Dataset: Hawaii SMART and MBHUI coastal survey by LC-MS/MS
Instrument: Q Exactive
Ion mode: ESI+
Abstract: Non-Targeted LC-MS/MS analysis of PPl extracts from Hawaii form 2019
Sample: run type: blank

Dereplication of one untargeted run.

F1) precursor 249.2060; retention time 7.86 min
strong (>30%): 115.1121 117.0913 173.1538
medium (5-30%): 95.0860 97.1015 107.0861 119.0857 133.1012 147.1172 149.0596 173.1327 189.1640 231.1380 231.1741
Ion C13H29O4+, likely [M+H]+ of C13H28O4; structure open. Class: Organooxygen compounds. Confidence 0.96.
Fragment ions: 95.0860: C7H11+; 97.1015: C7H13+; 107.0861: C8H11+; 115.1121: C7H15O+; 117.0913: C6H13O2+; 119.0857: C9H11+; 133.1012: C10H13+; 147.1172: C11H15+; 173.1538: C10H21O2+

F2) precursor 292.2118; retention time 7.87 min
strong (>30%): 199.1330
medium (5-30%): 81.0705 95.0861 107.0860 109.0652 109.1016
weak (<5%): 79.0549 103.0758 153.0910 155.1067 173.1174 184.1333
Ion formula probably C14H30NO5+. Confidence 0.69.
Fragment ions: 81.0705: C6H9+; 95.0861: C7H11+; 103.0758: C5H11O2+; 107.0860: C8H11+; 109.0652: C7H9O+; 109.1016: C8H13+; 199.1330: C11H19O3+

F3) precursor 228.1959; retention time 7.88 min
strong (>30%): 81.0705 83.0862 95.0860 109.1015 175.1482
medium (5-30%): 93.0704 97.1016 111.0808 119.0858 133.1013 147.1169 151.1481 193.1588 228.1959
Ion formula C13H26NO2+; adduct and structure open. Class: Fatty Acyls. Confidence 1.00.
Fragment ions: 81.0705: C6H9+; 83.0862: C6H11+; 93.0704: C7H9+; 95.0860: C7H11+; 97.1016: C7H13+; 109.1015: C8H13+; 111.0808: C7H11O+; 119.0858: C9H11+; 133.1013: C10H13+; 147.1169: C11H15+; 151.1481: C11H19+; 175.1482: C13H19+; 193.1588: C13H21O+; 228.1959: C13H26NO2+ (precursor)

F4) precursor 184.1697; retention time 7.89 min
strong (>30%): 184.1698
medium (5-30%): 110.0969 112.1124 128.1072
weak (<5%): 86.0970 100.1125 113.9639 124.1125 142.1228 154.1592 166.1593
Ion C11H22NO+, likely [M+H]+ of C11H21NO; structure open. Confidence 0.97.
Fragment ions: 86.0970: C5H12N+; 100.1125: C6H14N+; 110.0969: C7H12N+; 112.1124: C7H14N+; 124.1125: C8H14N+; 128.1072: C7H14NO+; 142.1228: C8H16NO+; 166.1593: C11H20N+; 184.1698: C11H22NO+ (precursor)

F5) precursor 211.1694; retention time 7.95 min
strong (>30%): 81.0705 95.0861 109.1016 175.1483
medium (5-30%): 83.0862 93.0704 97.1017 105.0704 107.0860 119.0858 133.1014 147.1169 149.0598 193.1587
Ion formula C13H23O2+; adduct and structure open. Confidence 1.00.
Fragment ions: 81.0705: C6H9+; 83.0862: C6H11+; 93.0704: C7H9+; 95.0861: C7H11+; 97.1017: C7H13+; 105.0704: C8H9+; 107.0860: C8H11+; 109.1016: C8H13+; 133.1014: C10H13+; 147.1169: C11H15+; 175.1483: C13H19+; 193.1587: C13H21O+

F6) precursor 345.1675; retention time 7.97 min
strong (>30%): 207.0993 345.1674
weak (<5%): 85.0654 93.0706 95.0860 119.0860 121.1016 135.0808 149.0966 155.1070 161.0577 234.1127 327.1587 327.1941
Ion C18H26NaO5+, likely [M+Na]+ of C18H26O5; structure open. Confidence 0.94.
Fragment ions: 85.0654: C5H9O+; 95.0860: C7H11+; 121.1016: C9H13+; 135.0808: C9H11O+; 161.0577: C8H10NaO2+; 207.0993: C10H16NaO3+; 327.1587: C18H24NaO4+; 345.1674: C18H26NaO5+ (precursor)

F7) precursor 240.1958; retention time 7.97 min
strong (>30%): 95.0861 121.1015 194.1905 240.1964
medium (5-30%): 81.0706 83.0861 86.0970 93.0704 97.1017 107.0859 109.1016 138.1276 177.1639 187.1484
Ion formula C14H26NO2+; adduct and structure open. Confidence 1.00.
Fragment ions: 81.0706: C6H9+; 83.0861: C6H11+; 86.0970: C5H12N+; 93.0704: C7H9+; 95.0861: C7H11+; 97.1017: C7H13+; 107.0859: C8H11+; 109.1016: C8H13+; 121.1015: C9H13+; 138.1276: C9H16N+; 177.1639: C13H21+; 187.1484: C14H19+; 194.1905: C13H24N+; 240.1964: C14H26NO2+ (precursor)
Candidates, with the chance of each: 0.11 14-amino-14-oxotetradecanoic acid, NC(=O)CCCCCCCCCCCCC(=O)O as [M+H-H2O]+ (in silico); 0.09 azacyclopentadecane-2,15-dione, O=C1CCCCCCCCCCCCC(=O)N1 as [M+H]+; 0.05 13-cyanotridecanoic acid, N#CCCCCCCCCCCCCC(=O)O as [M+H]+; 0.75 other

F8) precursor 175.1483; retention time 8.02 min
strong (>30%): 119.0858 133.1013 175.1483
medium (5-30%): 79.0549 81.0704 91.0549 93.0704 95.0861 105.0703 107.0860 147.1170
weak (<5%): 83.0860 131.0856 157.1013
Ion formula C13H19+; adduct and structure open. Possibly formed in the source. Confidence 1.00.
Fragment ions: 79.0549: C6H7+; 81.0704: C6H9+; 83.0860: C6H11+; 91.0549: C7H7+; 93.0704: C7H9+; 95.0861: C7H11+; 105.0703: C8H9+; 107.0860: C8H11+; 119.0858: C9H11+; 131.0856: C10H11+; 133.1013: C10H13+; 147.1170: C11H15+; 175.1483: C13H19+ (precursor)

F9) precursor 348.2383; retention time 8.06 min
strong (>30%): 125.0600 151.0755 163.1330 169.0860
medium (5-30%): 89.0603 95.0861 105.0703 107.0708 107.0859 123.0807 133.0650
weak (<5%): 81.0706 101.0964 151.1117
Ion C17H34NO6+, likely [M+NH4]+ of C17H30O6; structure open. Confidence 0.98.
Fragment ions: 81.0706: C6H9+; 89.0603: C4H9O2+; 95.0861: C7H11+; 101.0964: C6H13O+; 105.0703: C8H9+; 107.0708: C4H11O3+; 107.0859: C8H11+; 123.0807: C8H11O+; 125.0600: C7H9O2+; 133.0650: C9H9O+; 151.0755: C9H11O2+; 163.1330: C8H19O3+; 169.0860: C9H13O3+

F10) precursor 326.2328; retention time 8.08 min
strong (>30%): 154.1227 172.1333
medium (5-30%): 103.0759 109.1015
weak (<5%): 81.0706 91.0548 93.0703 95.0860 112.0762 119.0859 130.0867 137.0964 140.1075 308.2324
Ion formula C18H32NO4+; adduct and structure open. Confidence 1.00.
Fragment ions: 95.0860: C7H11+; 103.0759: C5H11O2+; 109.1015: C8H13+; 112.0762: C6H10NO+; 137.0964: C9H13O+; 154.1227: C9H16NO+; 172.1333: C9H18NO2+

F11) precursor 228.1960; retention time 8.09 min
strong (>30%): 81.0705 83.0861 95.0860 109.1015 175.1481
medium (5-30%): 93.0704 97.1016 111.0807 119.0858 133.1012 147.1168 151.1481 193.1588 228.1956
Ion formula C13H26NO2+; adduct and structure open. Class: Fatty Acyls. Confidence 1.00.
Fragment ions: 81.0705: C6H9+; 83.0861: C6H11+; 93.0704: C7H9+; 95.0860: C7H11+; 97.1016: C7H13+; 109.1015: C8H13+; 111.0807: C7H11O+; 119.0858: C9H11+; 133.1012: C10H13+; 147.1168: C11H15+; 151.1481: C11H19+; 175.1481: C13H19+; 193.1588: C13H21O+; 228.1956: C13H26NO2+ (precursor)

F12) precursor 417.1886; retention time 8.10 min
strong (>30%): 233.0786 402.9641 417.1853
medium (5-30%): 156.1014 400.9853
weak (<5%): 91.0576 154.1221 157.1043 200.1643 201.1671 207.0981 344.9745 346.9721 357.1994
No confident match or formula.

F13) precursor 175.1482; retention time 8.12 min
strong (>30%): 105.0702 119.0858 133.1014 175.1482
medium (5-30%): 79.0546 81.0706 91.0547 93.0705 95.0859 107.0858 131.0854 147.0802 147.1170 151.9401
Ion formula C13H19+; adduct and structure open. Possibly formed in the source. Confidence 1.00.
Fragment ions: 79.0546: C6H7+; 81.0706: C6H9+; 91.0547: C7H7+; 93.0705: C7H9+; 95.0859: C7H11+; 105.0702: C8H9+; 107.0858: C8H11+; 119.0858: C9H11+; 131.0854: C10H11+; 133.1014: C10H13+; 147.1170: C11H15+; 175.1482: C13H19+ (precursor)

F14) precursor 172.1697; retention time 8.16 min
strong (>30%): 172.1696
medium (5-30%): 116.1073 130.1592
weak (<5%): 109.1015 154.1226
Ion C10H22NO+, likely [M+H]+ of C10H21NO; structure open. Class: Carboxylic acids and derivatives. Confidence 0.98.
Fragment ions: 109.1015: C8H13+; 116.1073: C6H14NO+; 130.1592: C8H20N+; 172.1696: C10H22NO+ (precursor)
Candidates for C10H21NO [M+H]+, with the chance of each: 0.17 N,N-Dibutylacetamide, CCCCN(CCCC)C(C)=O; 0.83 other

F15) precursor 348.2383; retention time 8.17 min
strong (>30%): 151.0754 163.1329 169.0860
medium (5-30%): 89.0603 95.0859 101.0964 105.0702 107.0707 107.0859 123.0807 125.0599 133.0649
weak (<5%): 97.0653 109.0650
Ion C17H34NO6+, likely [M+NH4]+ of C17H30O6; structure open. Confidence 0.98.
Fragment ions: 89.0603: C4H9O2+; 95.0859: C7H11+; 101.0964: C6H13O+; 105.0702: C8H9+; 107.0707: C4H11O3+; 107.0859: C8H11+; 109.0650: C7H9O+; 123.0807: C8H11O+; 125.0599: C7H9O2+; 133.0649: C9H9O+; 151.0754: C9H11O2+; 163.1329: C8H19O3+; 169.0860: C9H13O3+

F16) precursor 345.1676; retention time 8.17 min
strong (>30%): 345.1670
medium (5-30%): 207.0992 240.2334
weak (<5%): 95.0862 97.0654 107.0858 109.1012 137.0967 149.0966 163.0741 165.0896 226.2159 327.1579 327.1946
Ion C18H26NaO5+, likely [M+Na]+ of C18H26O5; structure open. Confidence 0.96.
Fragment ions: 95.0862: C7H11+; 97.0654: C6H9O+; 107.0858: C8H11+; 109.1012: C8H13+; 137.0967: C9H13O+; 149.0966: C10H13O+; 163.0741: C8H12NaO2+; 165.0896: C8H14NaO2+; 207.0992: C10H16NaO3+; 327.1579: C18H24NaO4+; 345.1670: C18H26NaO5+ (precursor)

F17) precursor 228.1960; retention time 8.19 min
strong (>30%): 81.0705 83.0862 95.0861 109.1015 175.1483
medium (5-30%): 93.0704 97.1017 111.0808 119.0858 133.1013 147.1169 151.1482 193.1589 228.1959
Ion formula C13H26NO2+; adduct and structure open. Class: Fatty Acyls. Confidence 1.00.
Fragment ions: 81.0705: C6H9+; 83.0862: C6H11+; 93.0704: C7H9+; 95.0861: C7H11+; 97.1017: C7H13+; 109.1015: C8H13+; 111.0808: C7H11O+; 119.0858: C9H11+; 133.1013: C10H13+; 147.1169: C11H15+; 151.1482: C11H19+; 175.1483: C13H19+; 193.1589: C13H21O+; 228.1959: C13H26NO2+ (precursor)

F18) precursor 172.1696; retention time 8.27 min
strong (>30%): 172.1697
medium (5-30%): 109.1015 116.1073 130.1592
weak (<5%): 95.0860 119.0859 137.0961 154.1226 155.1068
Ion C10H22NO+, likely [M+H]+ of C10H21NO; structure open. Confidence 0.97.
Fragment ions: 109.1015: C8H13+; 116.1073: C6H14NO+; 130.1592: C8H20N+; 172.1697: C10H22NO+ (precursor)
Candidates for C10H21NO [M+H]+, with the chance of each: 0.14 N,N-Dibutylacetamide, CCCCN(CCCC)C(C)=O; 0.86 other

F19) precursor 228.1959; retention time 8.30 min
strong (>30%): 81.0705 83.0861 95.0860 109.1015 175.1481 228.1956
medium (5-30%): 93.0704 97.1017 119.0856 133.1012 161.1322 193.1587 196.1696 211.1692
Ion formula C13H26NO2+; adduct and structure open. Class: Fatty Acyls. Confidence 1.00.
Fragment ions: 81.0705: C6H9+; 83.0861: C6H11+; 93.0704: C7H9+; 95.0860: C7H11+; 97.1017: C7H13+; 109.1015: C8H13+; 119.0856: C9H11+; 133.1012: C10H13+; 161.1322: C12H17+; 175.1481: C13H19+; 193.1587: C13H21O+; 196.1696: C12H22NO+; 211.1692: C13H23O2+; 228.1956: C13H26NO2+ (precursor)

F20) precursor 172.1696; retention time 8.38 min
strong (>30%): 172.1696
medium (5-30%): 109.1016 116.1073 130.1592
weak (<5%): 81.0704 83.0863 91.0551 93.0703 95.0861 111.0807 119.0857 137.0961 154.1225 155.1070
Ion C10H22NO+, likely [M+H]+ of C10H21NO; structure open. Confidence 0.97.
Fragment ions: 81.0704: C6H9+; 83.0863: C6H11+; 95.0861: C7H11+; 109.1016: C8H13+; 116.1073: C6H14NO+; 130.1592: C8H20N+; 172.1696: C10H22NO+ (precursor)
Candidates for C10H21NO [M+H]+, with the chance of each: 0.14 N,N-Dibutylacetamide, CCCCN(CCCC)C(C)=O; 0.86 other

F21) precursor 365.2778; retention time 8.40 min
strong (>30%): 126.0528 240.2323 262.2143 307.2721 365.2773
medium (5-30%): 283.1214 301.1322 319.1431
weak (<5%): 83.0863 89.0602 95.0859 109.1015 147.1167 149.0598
[M+Na]+ of C19H38N2O3: Lauramidopropyl betaine, CCCCCCCCCCCC(=O)NCCC[N+](C)(C)CC(=O)[O-], or an isomer much like it. Class: Carboxylic acids and derivatives. Confidence 0.90.
Fragment ions: 83.0863: C6H11+; 126.0528: C4H9NNaO2+; 240.2323: C15H30NO+; 262.2143: C15H29NNaO+; 307.2721: C17H36N2NaO+; 365.2773: C19H38N2NaO3+ (precursor)
Candidates for C19H38N2O3 [M+Na]+, with the chance of each: 0.90 Lauramidopropyl betaine, CCCCCCCCCCCC(=O)NCCC[N+](C)(C)CC(=O)[O-]; 0.10 other

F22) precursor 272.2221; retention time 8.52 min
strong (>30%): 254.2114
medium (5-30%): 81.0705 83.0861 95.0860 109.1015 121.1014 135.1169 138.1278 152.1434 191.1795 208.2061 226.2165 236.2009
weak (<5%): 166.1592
Ion C15H30NO3+, likely [M+H]+ of C15H29NO3; structure open. Confidence 0.98.
Fragment ions: 81.0705: C6H9+; 83.0861: C6H11+; 95.0860: C7H11+; 109.1015: C8H13+; 121.1014: C9H13+; 135.1169: C10H15+; 138.1278: C9H16N+; 152.1434: C10H18N+; 166.1592: C11H20N+; 191.1795: C14H23+; 208.2061: C14H26N+; 226.2165: C14H28NO+; 236.2009: C15H26NO+; 254.2114: C15H28NO2+
Candidates for C15H29NO3 [M+H]+, with the chance of each: 0.16 15-amino-15-oxopentadecanoic acid, NC(=O)CCCCCCCCCCCCCC(=O)O (in silico); 0.84 other

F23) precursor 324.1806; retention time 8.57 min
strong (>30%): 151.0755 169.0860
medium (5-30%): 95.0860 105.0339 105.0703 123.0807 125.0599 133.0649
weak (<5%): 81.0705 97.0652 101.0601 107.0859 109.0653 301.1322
Ion C17H26NO5+, likely [M+NH4]+ of C17H22O5; structure open. Confidence 0.93.
Fragment ions: 95.0860: C7H11+; 105.0339: C7H5O+; 105.0703: C8H9+; 123.0807: C8H11O+; 125.0599: C7H9O2+; 133.0649: C9H9O+; 151.0755: C9H11O2+; 169.0860: C9H13O3+

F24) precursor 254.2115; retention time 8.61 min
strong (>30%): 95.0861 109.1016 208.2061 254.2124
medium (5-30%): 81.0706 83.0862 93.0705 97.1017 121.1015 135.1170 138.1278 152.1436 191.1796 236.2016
Ion formula C15H28NO2+; adduct and structure open. Confidence 0.99.
Fragment ions: 81.0706: C6H9+; 83.0862: C6H11+; 93.0705: C7H9+; 95.0861: C7H11+; 97.1017: C7H13+; 109.1016: C8H13+; 121.1015: C9H13+; 135.1170: C10H15+; 138.1278: C9H16N+; 152.1436: C10H18N+; 191.1796: C14H23+; 208.2061: C14H26N+; 236.2016: C15H26NO+; 254.2124: C15H28NO2+ (precursor)

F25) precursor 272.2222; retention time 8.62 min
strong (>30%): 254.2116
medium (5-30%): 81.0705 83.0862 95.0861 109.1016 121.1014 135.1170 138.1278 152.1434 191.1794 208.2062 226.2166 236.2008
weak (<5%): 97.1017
Ion C15H30NO3+, likely [M+H]+ of C15H29NO3; structure open. Confidence 0.98.
Fragment ions: 81.0705: C6H9+; 83.0862: C6H11+; 95.0861: C7H11+; 97.1017: C7H13+; 109.1016: C8H13+; 121.1014: C9H13+; 135.1170: C10H15+; 138.1278: C9H16N+; 152.1434: C10H18N+; 191.1794: C14H23+; 208.2062: C14H26N+; 226.2166: C14H28NO+; 254.2116: C15H28NO2+
Candidates for C15H29NO3 [M+H]+, with the chance of each: 0.16 15-amino-15-oxopentadecanoic acid, NC(=O)CCCCCCCCCCCCCC(=O)O (in silico); 0.84 other

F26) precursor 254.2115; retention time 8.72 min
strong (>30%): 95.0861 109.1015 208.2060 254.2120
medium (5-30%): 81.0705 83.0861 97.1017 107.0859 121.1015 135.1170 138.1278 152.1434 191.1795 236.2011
Ion formula C15H28NO2+; adduct and structure open. Confidence 0.99.
Fragment ions: 81.0705: C6H9+; 83.0861: C6H11+; 95.0861: C7H11+; 97.1017: C7H13+; 107.0859: C8H11+; 109.1015: C8H13+; 121.1015: C9H13+; 135.1170: C10H15+; 138.1278: C9H16N+; 152.1434: C10H18N+; 191.1795: C14H23+; 208.2060: C14H26N+; 236.2011: C15H26NO+; 254.2120: C15H28NO2+ (precursor)

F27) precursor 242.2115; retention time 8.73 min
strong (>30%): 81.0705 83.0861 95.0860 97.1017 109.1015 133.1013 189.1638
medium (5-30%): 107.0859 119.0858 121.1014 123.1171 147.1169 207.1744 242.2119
Ion formula C14H28NO2+; adduct and structure open. Confidence 1.00.
Fragment ions: 81.0705: C6H9+; 83.0861: C6H11+; 95.0860: C7H11+; 97.1017: C7H13+; 107.0859: C8H11+; 109.1015: C8H13+; 119.0858: C9H11+; 121.1014: C9H13+; 123.1171: C9H15+; 133.1013: C10H13+; 147.1169: C11H15+; 189.1638: C14H21+; 207.1744: C14H23O+; 242.2119: C14H28NO2+ (precursor)

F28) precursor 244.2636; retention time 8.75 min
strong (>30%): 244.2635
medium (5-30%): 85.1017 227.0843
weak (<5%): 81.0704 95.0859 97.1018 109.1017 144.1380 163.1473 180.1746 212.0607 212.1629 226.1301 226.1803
No confident match or formula.

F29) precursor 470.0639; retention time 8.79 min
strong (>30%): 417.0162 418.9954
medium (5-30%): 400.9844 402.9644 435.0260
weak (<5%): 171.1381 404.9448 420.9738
Not annotated.

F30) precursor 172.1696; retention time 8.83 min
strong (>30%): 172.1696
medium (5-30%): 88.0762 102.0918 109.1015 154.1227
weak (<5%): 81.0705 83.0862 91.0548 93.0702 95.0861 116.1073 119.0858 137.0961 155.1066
Ion C10H22NO+, likely [M+H]+ of C10H21NO; structure open. Confidence 0.94.
Fragment ions: 81.0705: C6H9+; 83.0862: C6H11+; 88.0762: C4H10NO+; 93.0702: C7H9+; 95.0861: C7H11+; 102.0918: C5H12NO+; 109.1015: C8H13+; 116.1073: C6H14NO+; 172.1696: C10H22NO+ (precursor)
Candidates for C10H21NO [M+H]+, with the chance of each: 0.19 Decanamide, CCCCCCCCCC(N)=O; 0.81 other

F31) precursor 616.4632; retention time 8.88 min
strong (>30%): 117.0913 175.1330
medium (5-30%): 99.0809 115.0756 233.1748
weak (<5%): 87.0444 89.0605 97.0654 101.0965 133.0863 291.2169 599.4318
[M+NH4]+ of C30H62O11: PPG (10), CC(O)COC(C)COC(C)COC(C)COC(C)COC(C)COC(C)COC(C)COC(C)COC(C)CO, or an isomer much like it. Class: Organooxygen compounds. Confidence 0.95.
Fragment ions: 99.0809: C6H11O+; 101.0965: C6H13O+; 115.0756: C6H11O2+; 117.0913: C6H13O2+; 175.1330: C9H19O3+; 233.1748: C12H25O4+
Candidates for C30H62O11 [M+NH4]+, with the chance of each: 0.48 PPG (10), CC(O)COC(C)COC(C)COC(C)COC(C)COC(C)COC(C)COC(C)COC(C)COC(C)CO; 0.10 CC(O)COC(C)COC(C)COC(C)COC(C)COCC(C)OCC(C)OCC(C)OCC(C)OCC(C)O; 0.42 other

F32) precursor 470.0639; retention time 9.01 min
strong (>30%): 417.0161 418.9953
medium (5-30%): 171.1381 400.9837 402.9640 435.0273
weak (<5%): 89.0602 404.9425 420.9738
Not annotated.

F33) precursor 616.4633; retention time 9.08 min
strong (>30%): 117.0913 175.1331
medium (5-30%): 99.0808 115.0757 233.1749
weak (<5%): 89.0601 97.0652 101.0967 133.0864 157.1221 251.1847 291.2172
[M+NH4]+ of C30H62O11: PPG (10), CC(O)COC(C)COC(C)COC(C)COC(C)COC(C)COC(C)COC(C)COC(C)COC(C)CO, or an isomer much like it. Class: Organooxygen compounds. Confidence 0.95.
Fragment ions: 97.0652: C6H9O+; 99.0808: C6H11O+; 101.0967: C6H13O+; 115.0757: C6H11O2+; 117.0913: C6H13O2+; 175.1331: C9H19O3+; 233.1749: C12H25O4+; 291.2172: C15H31O5+
Candidates for C30H62O11 [M+NH4]+, with the chance of each: 0.48 PPG (10), CC(O)COC(C)COC(C)COC(C)COC(C)COC(C)COC(C)COC(C)COC(C)COC(C)CO; 0.10 CC(O)COC(C)COC(C)COC(C)COC(C)COCC(C)OCC(C)OCC(C)OCC(C)OCC(C)O; 0.42 other
